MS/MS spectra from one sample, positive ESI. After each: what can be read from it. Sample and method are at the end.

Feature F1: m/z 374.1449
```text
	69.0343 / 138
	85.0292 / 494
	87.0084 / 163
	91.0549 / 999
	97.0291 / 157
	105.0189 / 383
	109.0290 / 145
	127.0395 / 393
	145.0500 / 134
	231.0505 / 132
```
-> Composition C16H24NO9+; not identified further. Class: Organooxygen compounds. Retention time: 8.7 min.
Annotated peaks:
  69.0343: C4H5O+
  85.0292: C4H5O2+
  87.0084: C3H3O3+
  91.0549: C7H7+
  97.0291: C5H5O2+
  105.0189: C3H5O4+
  109.0290: C6H5O2+
  127.0395: C6H7O3+
  145.0500: C6H9O4+
  231.0505: C9H11O7+ loss of C7H13NO2

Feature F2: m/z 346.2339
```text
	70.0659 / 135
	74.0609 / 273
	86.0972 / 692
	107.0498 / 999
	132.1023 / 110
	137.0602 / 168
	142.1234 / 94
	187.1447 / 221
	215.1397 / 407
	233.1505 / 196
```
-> Ion C16H32N3O5+, likely [M+H]+ of C16H31N3O5; structure open. Retention time: 8.7 min.
Annotated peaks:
  70.0659: C4H8N+
  74.0609: C3H8NO+
  86.0972: C5H12N+
  107.0498: C7H7O+
  132.1023: C6H14NO2+
  137.0602: C8H9O2+
  142.1234: C8H16NO+
  187.1447: C9H19N2O2+ loss of C7H13NO3
  215.1397: C10H19N2O3+ loss of C6H13NO2
  233.1505: C10H21N2O4+ loss of C6H11NO

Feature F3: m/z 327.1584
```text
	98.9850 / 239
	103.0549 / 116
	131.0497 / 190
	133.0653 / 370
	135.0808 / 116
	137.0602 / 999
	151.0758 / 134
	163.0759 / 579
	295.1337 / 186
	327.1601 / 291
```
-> Composition C20H23O4+; not identified further. Retention time: 8.7 min.
Annotated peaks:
  103.0549: C8H7+
  131.0497: C9H7O+ loss of C11H16O3
  133.0653: C9H9O+ loss of C11H14O3
  135.0808: C9H11O+ loss of C11H12O3
  137.0602: C8H9O2+ loss of C12H14O2
  151.0758: C9H11O2+ loss of C11H12O2
  163.0759: C10H11O2+ loss of C10H12O2
  295.1337: C19H19O3+ loss of CH4O
  327.1601: precursor

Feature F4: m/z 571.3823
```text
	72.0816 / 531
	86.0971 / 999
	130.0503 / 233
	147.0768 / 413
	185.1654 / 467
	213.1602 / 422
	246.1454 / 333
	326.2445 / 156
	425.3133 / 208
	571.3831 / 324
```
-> Ion C27H51N6O7+, likely [M+H]+ of C27H50N6O7; structure open. Class: Carboxylic acids and derivatives. Retention time: 8.7 min.
Annotated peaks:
  72.0816: C4H10N+
  86.0971: C5H12N+
  130.0503: C5H8NO3+
  147.0768: C5H11N2O3+
  185.1654: C10H21N2O+
  213.1602: C11H21N2O2+
  246.1454: C10H20N3O4+
  326.2445: C15H30N6O2+•
  425.3133: C22H41N4O4+ loss of C5H10N2O3
  571.3831: precursor

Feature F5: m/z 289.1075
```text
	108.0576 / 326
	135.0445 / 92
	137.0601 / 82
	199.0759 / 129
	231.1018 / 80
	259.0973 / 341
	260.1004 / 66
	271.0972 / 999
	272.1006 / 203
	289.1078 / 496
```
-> Ion C16H17O5+, likely [M+H]+ of C16H16O5; structure open. Retention time: 8.7 min.
Annotated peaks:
  108.0576: C7H8O+•
  135.0445: C8H7O2+ loss of C8H10O3
  137.0601: C8H9O2+ loss of C8H8O3
  199.0759: C13H11O2+ loss of C3H6O3
  259.0973: C15H15O4+ loss of CH2O
  271.0972: C16H15O4+ loss of H2O
  289.1078: precursor

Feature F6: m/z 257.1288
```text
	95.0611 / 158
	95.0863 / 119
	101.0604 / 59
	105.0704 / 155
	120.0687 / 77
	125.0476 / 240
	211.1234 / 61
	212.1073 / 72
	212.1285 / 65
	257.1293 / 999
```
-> Composition C15H17N2O2+; not identified further. Retention time: 8.7 min.
Annotated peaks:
  95.0611: C5H7N2+ loss of C10H10O2
  95.0863: C7H11+ loss of C8H6N2O2
  101.0604: C5H9O2+ loss of C10H8N2
  105.0704: C8H9+ loss of C7H8N2O2
  120.0687: C7H8N2+•
  125.0476: C6H7NO2+•
  211.1234: C14H15N2+ loss of CH2O2
  212.1073: C14H14NO+ loss of CH3NO
  257.1293: precursor

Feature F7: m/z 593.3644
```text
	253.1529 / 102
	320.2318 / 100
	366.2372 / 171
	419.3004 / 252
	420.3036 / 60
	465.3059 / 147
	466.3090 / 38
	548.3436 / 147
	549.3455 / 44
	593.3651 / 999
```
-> Ion C27H50N6NaO7+, likely [M+Na]+ of C27H50N6O7; structure open. Class: Carboxylic acids and derivatives. Retention time: 8.7 min.
Annotated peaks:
  366.2372: C14H32N5O6+
  548.3436: C26H47N5NaO6+ loss of CH3NO
  593.3651: precursor

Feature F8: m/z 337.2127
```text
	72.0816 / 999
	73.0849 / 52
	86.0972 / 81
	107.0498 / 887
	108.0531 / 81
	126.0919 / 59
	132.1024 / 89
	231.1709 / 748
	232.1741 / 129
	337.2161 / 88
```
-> Ion C18H29N2O4+, likely [M+H]+ of C18H28N2O4; structure open. Class: Carboxylic acids and derivatives. Retention time: 8.7 min.
Annotated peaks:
  72.0816: C4H10N+
  86.0972: C5H12N+
  107.0498: C7H7O+
  126.0919: C7H12NO+
  132.1024: C6H14NO2+
  231.1709: C11H23N2O3+ loss of C7H6O
  337.2161: precursor

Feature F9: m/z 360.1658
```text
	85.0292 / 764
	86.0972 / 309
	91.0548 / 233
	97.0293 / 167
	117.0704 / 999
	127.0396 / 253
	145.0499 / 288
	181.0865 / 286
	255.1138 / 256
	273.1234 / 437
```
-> Composition C16H26NO8+; not identified further. Retention time: 8.7 min.
Annotated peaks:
  85.0292: C4H5O2+
  91.0548: C7H7+
  97.0293: C5H5O2+
  117.0704: C9H9+
  127.0396: C6H7O3+
  145.0499: C6H9O4+
  181.0865: C10H13O3+ loss of C6H13NO5

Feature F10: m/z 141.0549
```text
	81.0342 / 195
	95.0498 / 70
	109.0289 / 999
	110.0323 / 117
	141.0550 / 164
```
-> Ion C7H9O3+, likely [M+H]+ of C7H8O3; structure open. Class: Phenols. Retention time: 8.7 min.
Annotated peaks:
  81.0342: C5H5O+ loss of C2H4O2
  95.0498: C6H7O+ loss of CH2O2
  109.0289: C6H5O2+ loss of CH4O
  141.0550: precursor
Candidates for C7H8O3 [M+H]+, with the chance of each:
  3-Methoxycatechol, COc1cccc(O)c1O 38%
  3-hydroxy-6-methoxycyclohexa-2,4-dien-1-one, COC1C=CC(O)=CC1=O 22%
  2-methoxycyclohex-4-ene-1,3-dione, COC1C(=O)C=CCC1=O 14%
  4-hydroxy-5-methoxycyclohexa-2,4-dien-1-one, COC1=C(O)C=CC(=O)C1 9%
  4-Methoxybenzene-1,2-diol, COc1ccc(O)c(O)c1 4%
  other 13%

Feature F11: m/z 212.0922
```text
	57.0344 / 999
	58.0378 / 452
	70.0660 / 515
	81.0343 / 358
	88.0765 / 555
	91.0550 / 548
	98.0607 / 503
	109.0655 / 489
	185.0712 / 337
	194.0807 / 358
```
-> Composition C10H14NO4+; not identified further. Retention time: 8.8 min.
Annotated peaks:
  57.0344: C3H5O+ loss of C7H9NO3
  70.0660: C4H8N+ loss of C6H6O4
  81.0343: C5H5O+ loss of C5H9NO3
  88.0765: C4H10NO+ loss of C6H4O3
  91.0550: C7H7+ loss of C3H7NO4
  98.0607: C5H8NO+ loss of C5H6O3
  109.0655: C7H9O+ loss of C3H5NO3

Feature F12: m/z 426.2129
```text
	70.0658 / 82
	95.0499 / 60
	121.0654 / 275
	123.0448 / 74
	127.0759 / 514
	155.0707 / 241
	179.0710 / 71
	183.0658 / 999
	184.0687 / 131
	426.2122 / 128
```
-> Ion C21H32NO8+, likely [M+NH4]+ of C21H28O8; structure open. Retention time: 8.8 min.
Annotated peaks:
  95.0499: C6H7O+
  121.0654: C8H9O+
  123.0448: C7H7O2+
  127.0759: C7H11O2+
  155.0707: C8H11O3+
  179.0710: C10H11O3+
  183.0658: C9H11O4+
  426.2122: precursor
Candidates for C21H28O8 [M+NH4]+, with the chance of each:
  CCOC(c1ccc(O)c(OC)c1)C(CO)Oc1c(OC)cc(CO)cc1OC (in silico) 17%
  other 83%

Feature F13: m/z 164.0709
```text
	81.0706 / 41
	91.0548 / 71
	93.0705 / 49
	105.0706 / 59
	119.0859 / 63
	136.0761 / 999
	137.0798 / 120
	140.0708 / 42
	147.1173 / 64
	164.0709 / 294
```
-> Composition C9H10NO2+; not identified further. Retention time: 8.8 min.
Annotated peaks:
  81.0706: C6H9+ loss of C3HNO2
  91.0548: C7H7+ loss of C2H3NO2
  93.0705: C7H9+ loss of C2HNO2
  105.0706: C8H9+ loss of CHNO2
  136.0761: C8H10NO+ loss of CO
  164.0709: precursor
Candidates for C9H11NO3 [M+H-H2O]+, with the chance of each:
  Tyrosine, NC(Cc1ccc(O)cc1)C(=O)O 15%
  2-(2-imino-6-oxocyclohexylidene)propanoic acid, CC(C(=O)O)=C1C(=N)CCCC1=O 5%
  CC(=O)c1c(CO)cnc(C)c1O 4%
  3-Hydroxyphenylalanine, NC(Cc1cccc(O)c1)C(=O)O 3%
  other 73%

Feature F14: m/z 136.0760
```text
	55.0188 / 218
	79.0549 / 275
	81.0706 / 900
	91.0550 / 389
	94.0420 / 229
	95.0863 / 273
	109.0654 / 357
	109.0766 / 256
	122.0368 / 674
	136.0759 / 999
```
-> Composition C8H10NO+; not identified further. Retention time: 8.8 min.
Annotated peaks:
  55.0188: C3H3O+ loss of C5H7N
  79.0549: C6H7+ loss of C2H3NO
  81.0706: C6H9+ loss of C2HNO
  91.0550: C7H7+ loss of CH3NO
  94.0420: C6H6O+•
  109.0654: C7H9O+ loss of HCN
  136.0759: precursor

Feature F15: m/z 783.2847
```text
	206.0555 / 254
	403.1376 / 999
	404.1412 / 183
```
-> Composition C38H48NaO16+; not identified further. Retention time: 8.8 min.
Annotated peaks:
  206.0555: C9H11NaO4+•
  403.1376: C19H24NaO8+

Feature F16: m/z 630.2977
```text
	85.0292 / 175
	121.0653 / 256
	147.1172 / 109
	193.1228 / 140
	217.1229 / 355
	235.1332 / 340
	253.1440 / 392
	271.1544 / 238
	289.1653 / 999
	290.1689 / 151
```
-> Ion C26H48NO16+, likely [M+NH4]+ of C26H44O16; structure open. Retention time: 8.8 min.
Annotated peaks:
  85.0292: C4H5O2+
  121.0653: C8H9O+
  147.1172: C11H15+
  193.1228: C12H17O2+
  217.1229: C14H17O2+
  235.1332: C14H19O3+
  253.1440: C14H21O4+
  289.1653: C14H25O6+
Candidates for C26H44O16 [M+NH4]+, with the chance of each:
  CC(CC=CCC(C)C(CC(=O)O)OC1OC(CO)C(O)C(O)C1O)C(CC(=O)O)OC1OC(CO)C(O)C(O)C1O 17%
  other 83%

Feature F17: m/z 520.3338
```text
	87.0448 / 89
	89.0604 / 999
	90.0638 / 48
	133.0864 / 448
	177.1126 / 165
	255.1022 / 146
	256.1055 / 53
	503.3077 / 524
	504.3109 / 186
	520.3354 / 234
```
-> Level 3: C22H46O12 | [M+NH4]+ | undecaethylene glycol or isomer | OCCOCCOCCOCCOCCOCCOCCOCCOCCOCCOCCO. Belongs to Organic oxygen compounds / Organooxygen compounds. Retention time: 8.8 min.
Annotated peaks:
  87.0448: C4H7O2+
  89.0604: C4H9O2+
  133.0864: C6H13O3+
  177.1126: C8H17O4+
  503.3077: C22H47O12+ loss of NH3
  520.3354: precursor

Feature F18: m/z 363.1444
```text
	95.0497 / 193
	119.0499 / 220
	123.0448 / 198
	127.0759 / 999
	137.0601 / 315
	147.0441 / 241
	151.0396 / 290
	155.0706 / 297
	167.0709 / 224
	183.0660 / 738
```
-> Composition C19H23O7+; not identified further. Retention time: 8.8 min.
Annotated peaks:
  95.0497: C6H7O+
  119.0499: C8H7O+
  123.0448: C7H7O2+
  127.0759: C7H11O2+
  137.0601: C8H9O2+
  147.0441: C9H7O2+
  151.0396: C8H7O3+
  155.0706: C8H11O3+
  167.0709: C9H11O3+ loss of C10H12O4
  183.0660: C9H11O4+ loss of C10H12O3

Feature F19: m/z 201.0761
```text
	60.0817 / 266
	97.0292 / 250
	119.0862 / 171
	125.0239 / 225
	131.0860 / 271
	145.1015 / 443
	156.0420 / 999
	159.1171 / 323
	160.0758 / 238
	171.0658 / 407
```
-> Composition C9H13O5+; not identified further. Another ion of the same compound would help confirm this. Retention time: 8.8 min.
Annotated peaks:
  97.0292: C5H5O2+ loss of C4H8O3
  125.0239: C6H5O3+ loss of C3H8O2
  156.0420: C7H8O4+•
  171.0658: C8H11O4+ loss of CH2O

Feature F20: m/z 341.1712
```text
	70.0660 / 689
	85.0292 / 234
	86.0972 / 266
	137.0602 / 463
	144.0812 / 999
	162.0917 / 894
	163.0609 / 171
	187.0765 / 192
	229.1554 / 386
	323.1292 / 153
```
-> Ion C16H25N2O6+, likely [M+NH4]+ of C16H21NO6; structure open. Retention time: 8.8 min.
Annotated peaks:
  70.0660: C4H8N+
  85.0292: C4H5O2+
  86.0972: C5H12N+
  137.0602: C8H9O2+
  144.0812: C10H10N+ loss of C6H15NO6
  162.0917: C10H12NO+ loss of C6H13NO5
  163.0609: C6H11O5+ loss of C10H14N2O
  187.0765: C12H11O2+ loss of C4H14N2O4
  229.1554: C11H21N2O3+ loss of C5H4O3
Candidates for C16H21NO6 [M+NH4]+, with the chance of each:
  OCC1OC(OCCc2c[nH]c3ccccc23)C(O)C(O)C1O 10%
  OCCc1cn(C2OC(CO)C(O)C(O)C2O)c2ccccc12 (in silico) 3%
  other 87%

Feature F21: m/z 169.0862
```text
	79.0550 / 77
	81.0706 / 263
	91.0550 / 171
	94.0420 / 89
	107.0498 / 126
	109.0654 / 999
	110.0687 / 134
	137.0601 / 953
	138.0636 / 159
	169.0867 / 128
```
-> Composition C9H13O3+; not identified further. Retention time: 8.8 min.
Annotated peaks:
  79.0550: C6H7+ loss of C3H6O3
  81.0706: C6H9+ loss of C3H4O3
  91.0550: C7H7+ loss of C2H6O3
  107.0498: C7H7O+ loss of C2H6O2
  109.0654: C7H9O+ loss of C2H4O2
  137.0601: C8H9O2+ loss of CH4O
  169.0867: precursor

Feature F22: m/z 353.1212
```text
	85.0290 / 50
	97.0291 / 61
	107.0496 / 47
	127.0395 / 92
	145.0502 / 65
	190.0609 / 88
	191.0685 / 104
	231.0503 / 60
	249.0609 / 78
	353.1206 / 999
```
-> Ion C15H22NaO8+, likely [M+Na]+ of C15H22O8; structure open. Retention time: 8.8 min.
Annotated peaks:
  85.0290: C4H5O2+
  97.0291: C5H5O2+
  107.0496: C7H7O+
  127.0395: C6H7O3+
  145.0502: C6H9O4+
  190.0609: C9H11NaO3+•
  191.0685: C9H12NaO3+ loss of C6H10O5
  231.0503: C9H11O7+ loss of C6H11NaO
  353.1206: precursor

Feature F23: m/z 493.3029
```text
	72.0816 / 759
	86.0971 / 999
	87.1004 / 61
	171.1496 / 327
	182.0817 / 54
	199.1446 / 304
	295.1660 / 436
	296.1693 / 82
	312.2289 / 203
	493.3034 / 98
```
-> Ion C25H41N4O6+, likely [M+H]+ of C25H40N4O6; structure open. Retention time: 8.8 min.
Annotated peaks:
  72.0816: C4H10N+
  86.0971: C5H12N+
  171.1496: C9H19N2O+
  182.0817: C9H12NO3+
  199.1446: C10H19N2O2+
  295.1660: C15H23N2O4+ loss of C10H18N2O2
  312.2289: C16H30N3O3+ loss of C9H11NO3
  493.3034: precursor
Candidates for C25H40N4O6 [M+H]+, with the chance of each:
  CCC(C)C(NC(=O)C(NC(=O)C(N)C(C)C)C(C)C)C(=O)NC(Cc1ccc(O)cc1)C(=O)O (in silico) 13%
  CC(C)CC(NC(=O)C(NC(=O)C(N)C(C)C)C(C)C)C(=O)NC(Cc1ccc(O)cc1)C(=O)O (in silico) 4%
  other 83%

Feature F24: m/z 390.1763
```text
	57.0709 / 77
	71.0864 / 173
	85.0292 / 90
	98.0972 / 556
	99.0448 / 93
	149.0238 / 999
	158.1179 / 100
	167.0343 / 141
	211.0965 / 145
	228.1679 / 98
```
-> Composition C17H28NO9+; not identified further. Retention time: 8.8 min.
Annotated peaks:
  57.0709: C4H9+
  71.0864: C5H11+
  85.0292: C4H5O2+
  99.0448: C5H7O2+
  149.0238: C8H5O3+
  158.1179: C8H16NO2+
  167.0343: C8H7O4+

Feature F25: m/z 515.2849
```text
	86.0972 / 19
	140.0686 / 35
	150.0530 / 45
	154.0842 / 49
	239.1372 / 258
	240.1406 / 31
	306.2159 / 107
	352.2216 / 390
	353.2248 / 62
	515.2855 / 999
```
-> Ion C25H40N4NaO6+, likely [M+Na]+ of C25H40N4O6; structure open. Class: Polypeptides. Retention time: 8.8 min.
Annotated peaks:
  86.0972: C5H12N+
  140.0686: C5H11NNaO2+
  150.0530: C6H9NNaO2+
  154.0842: C6H13NNaO2+
  352.2216: C16H31N3NaO4+ loss of C9H9NO2
  515.2855: precursor

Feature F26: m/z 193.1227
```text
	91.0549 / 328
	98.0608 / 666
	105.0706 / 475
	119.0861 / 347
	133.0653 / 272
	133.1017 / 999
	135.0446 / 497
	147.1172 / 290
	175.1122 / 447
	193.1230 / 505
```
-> Composition C12H17O2+; not identified further. Retention time: 8.9 min.
Annotated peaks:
  91.0549: C7H7+ loss of C5H10O2
  105.0706: C8H9+ loss of C4H8O2
  119.0861: C9H11+ loss of C3H6O2
  133.0653: C9H9O+ loss of C3H8O
  133.1017: C10H13+ loss of C2H4O2
  135.0446: C8H7O2+ loss of C4H10
  147.1172: C11H15+ loss of CH2O2
  175.1122: C12H15O+ loss of H2O
  193.1230: precursor

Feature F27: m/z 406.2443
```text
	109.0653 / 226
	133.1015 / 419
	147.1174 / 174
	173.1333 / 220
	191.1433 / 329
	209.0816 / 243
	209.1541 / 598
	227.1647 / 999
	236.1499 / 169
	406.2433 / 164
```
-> Ion C19H36NO8+, likely [M+NH4]+ of C19H32O8; structure open. Retention time: 8.9 min.
Annotated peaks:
  109.0653: C7H9O+
  133.1015: C10H13+
  147.1174: C11H15+
  173.1333: C13H17+
  191.1433: C13H19O+
  209.0816: C11H13O4+ loss of C8H23NO4
  209.1541: C13H21O2+ loss of C6H15NO6
  227.1647: C13H23O3+ loss of C6H13NO5
  236.1499: C10H22NO5+ loss of C9H14O3
  406.2433: precursor

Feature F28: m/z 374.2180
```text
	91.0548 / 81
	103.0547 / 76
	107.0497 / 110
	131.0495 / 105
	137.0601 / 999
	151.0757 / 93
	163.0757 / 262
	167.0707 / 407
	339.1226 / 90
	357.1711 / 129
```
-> Composition C18H32NO7+; not identified further. Another ion of the same compound would help confirm this. Retention time: 8.9 min.
Annotated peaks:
  91.0548: C7H7+
  103.0547: C8H7+
  107.0497: C7H7O+
  131.0495: C9H7O+
  137.0601: C8H9O2+
  151.0757: C9H11O2+
  163.0757: C10H11O2+
  167.0707: C9H11O3+

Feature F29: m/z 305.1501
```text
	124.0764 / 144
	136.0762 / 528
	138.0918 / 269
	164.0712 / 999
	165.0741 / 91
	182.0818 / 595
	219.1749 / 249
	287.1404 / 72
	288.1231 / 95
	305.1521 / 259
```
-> Composition C16H21N2O4+; not identified further. Retention time: 8.9 min.
Annotated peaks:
  124.0764: C7H10NO+ loss of C9H11NO3
  136.0762: C8H10NO+ loss of C8H11NO3
  138.0918: C8H12NO+ loss of C8H9NO3
  164.0712: C9H10NO2+ loss of C7H11NO2
  182.0818: C9H12NO3+ loss of C7H9NO
  287.1404: C16H19N2O3+ loss of H2O
  305.1521: precursor

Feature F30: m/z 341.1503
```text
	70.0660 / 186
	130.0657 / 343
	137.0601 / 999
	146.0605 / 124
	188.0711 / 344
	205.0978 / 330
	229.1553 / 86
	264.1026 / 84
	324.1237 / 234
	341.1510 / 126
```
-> C19H20N2O4, [M+H]+: [nH]1cc(CC(NCc2ccc(O)c(OC)c2)C(=O)O)c2ccccc12 or an isomer (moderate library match). Retention time: 8.9 min.
Annotated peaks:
  130.0657: C9H8N+
  137.0601: C8H9O2+
  146.0605: C9H8NO+ loss of C10H13NO3
  188.0711: C11H10NO2+ loss of C8H11NO2
  205.0978: C11H13N2O2+ loss of C8H8O2
  264.1026: C17H14NO2+ loss of C2H7NO2
  341.1510: precursor

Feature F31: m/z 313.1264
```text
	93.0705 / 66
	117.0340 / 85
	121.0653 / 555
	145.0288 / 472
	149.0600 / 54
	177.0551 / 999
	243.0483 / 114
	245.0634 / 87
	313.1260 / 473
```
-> Ion C13H22NaO7+, likely [M+Na]+ of C13H22O7; structure open. Another ion of the same compound would help confirm this. Retention time: 8.9 min.
Annotated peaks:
  93.0705: C7H9+
  117.0340: C8H5O+ loss of C5H17NaO6
  121.0653: C8H9O+ loss of C5H13NaO6
  145.0288: C9H5O2+ loss of C4H17NaO5
  149.0600: C9H9O2+ loss of C4H13NaO5
  177.0551: C10H9O3+ loss of C3H13NaO4
  243.0483: C8H12NaO7+ loss of C5H10
  313.1260: precursor

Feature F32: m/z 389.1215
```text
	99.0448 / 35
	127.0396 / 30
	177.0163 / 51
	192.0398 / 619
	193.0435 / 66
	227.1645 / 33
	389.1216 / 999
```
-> Ion C18H22NaO8+, likely [M+Na]+ of C18H22O8; structure open. Retention time: 8.9 min.
Annotated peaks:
  99.0448: C5H7O2+
  127.0396: C6H7O3+
  177.0163: C7H6NaO4+
  192.0398: C8H9NaO4+•
  389.1216: precursor
Candidates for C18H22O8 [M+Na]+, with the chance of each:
  COc1cc(C(O)C(CO)Oc2c(OC)cc(O)cc2OC)ccc1O 12%
  COc1cc(C(O)COc2c(OC)cc(O)cc2OC)cc(OC)c1O (in silico) 3%
  other 85%

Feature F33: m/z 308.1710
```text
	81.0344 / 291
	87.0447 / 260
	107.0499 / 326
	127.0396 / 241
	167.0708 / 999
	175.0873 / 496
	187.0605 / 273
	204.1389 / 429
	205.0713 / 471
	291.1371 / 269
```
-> Ion C13H26NO7+, likely [M+NH4]+ of C13H22O7; structure open. Retention time: 8.9 min.
Annotated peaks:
  81.0344: C5H5O+
  87.0447: C4H7O2+
  107.0499: C7H7O+
  127.0396: C6H7O3+ loss of C7H19NO4
  167.0708: C9H11O3+ loss of C4H15NO4
  205.0713: C8H13O6+ loss of C5H13NO

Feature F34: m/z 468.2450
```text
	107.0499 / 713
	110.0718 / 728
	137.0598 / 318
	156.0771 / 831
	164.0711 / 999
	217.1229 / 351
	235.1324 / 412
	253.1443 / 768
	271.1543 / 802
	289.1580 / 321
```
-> Composition C20H38NO11+; not identified further. Retention time: 8.9 min.
Annotated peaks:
  107.0499: C7H7O+
  137.0598: C8H9O2+
  164.0711: C9H10NO2+
  217.1229: C14H17O2+
  253.1443: C14H21O4+

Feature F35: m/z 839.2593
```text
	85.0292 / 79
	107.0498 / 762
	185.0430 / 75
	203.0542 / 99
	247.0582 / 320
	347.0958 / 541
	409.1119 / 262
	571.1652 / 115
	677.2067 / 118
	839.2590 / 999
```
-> Ion C36H48NaO21+, likely [M+Na]+ of C36H48O21; structure open. Class: Organooxygen compounds. Retention time: 9.0 min.
Annotated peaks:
  85.0292: C4H5O2+
  107.0498: C7H7O+
  185.0430: C6H10NaO5+
  203.0542: C6H12NaO6+
  247.0582: C11H12NaO5+
  347.0958: C12H20NaO10+
  409.1119: C17H22NaO10+
  571.1652: C23H32NaO15+
  839.2590: precursor

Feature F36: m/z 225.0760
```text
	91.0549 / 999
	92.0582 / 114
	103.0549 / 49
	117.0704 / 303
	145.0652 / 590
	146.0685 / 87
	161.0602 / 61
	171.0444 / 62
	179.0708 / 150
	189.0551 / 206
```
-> Ion C11H13O5+, likely [M+H]+ of C11H12O5; structure open. Retention time: 9.0 min.
Annotated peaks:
  91.0549: C7H7+ loss of C4H6O5
  103.0549: C8H7+ loss of C3H6O5
  117.0704: C9H9+ loss of C2H4O5
  145.0652: C10H9O+ loss of CH4O4
  161.0602: C10H9O2+ loss of CH2O2 + H2O
  171.0444: C11H7O2+ loss of 3 H2O
  179.0708: C10H11O3+ loss of CH2O2
  189.0551: C11H9O3+ loss of 2 H2O

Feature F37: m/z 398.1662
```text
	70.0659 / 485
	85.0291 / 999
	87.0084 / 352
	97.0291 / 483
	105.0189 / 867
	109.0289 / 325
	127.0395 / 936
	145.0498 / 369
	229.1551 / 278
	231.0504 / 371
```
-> Composition C15H28NO11+; not identified further. Retention time: 9.0 min.
Annotated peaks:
  85.0291: C4H5O2+
  87.0084: C3H3O3+
  97.0291: C5H5O2+
  105.0189: C3H5O4+
  109.0289: C6H5O2+
  127.0395: C6H7O3+
  145.0498: C6H9O4+

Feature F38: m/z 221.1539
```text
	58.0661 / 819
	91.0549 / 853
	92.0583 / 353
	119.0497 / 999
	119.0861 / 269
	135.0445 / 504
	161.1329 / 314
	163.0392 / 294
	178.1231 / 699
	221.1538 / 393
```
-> Composition C14H21O2+; not identified further. Retention time: 9.0 min.
Annotated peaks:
  91.0549: C7H7+ loss of C7H14O2
  119.0497: C8H7O+ loss of C6H14O
  119.0861: C9H11+ loss of C5H10O2
  135.0445: C8H7O2+ loss of C6H14
  161.1329: C12H17+ loss of C2H4O2
  221.1538: precursor

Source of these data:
Species: Cyrtopodium glutiniferum
Instrument: Q Exactive Plus
Preparation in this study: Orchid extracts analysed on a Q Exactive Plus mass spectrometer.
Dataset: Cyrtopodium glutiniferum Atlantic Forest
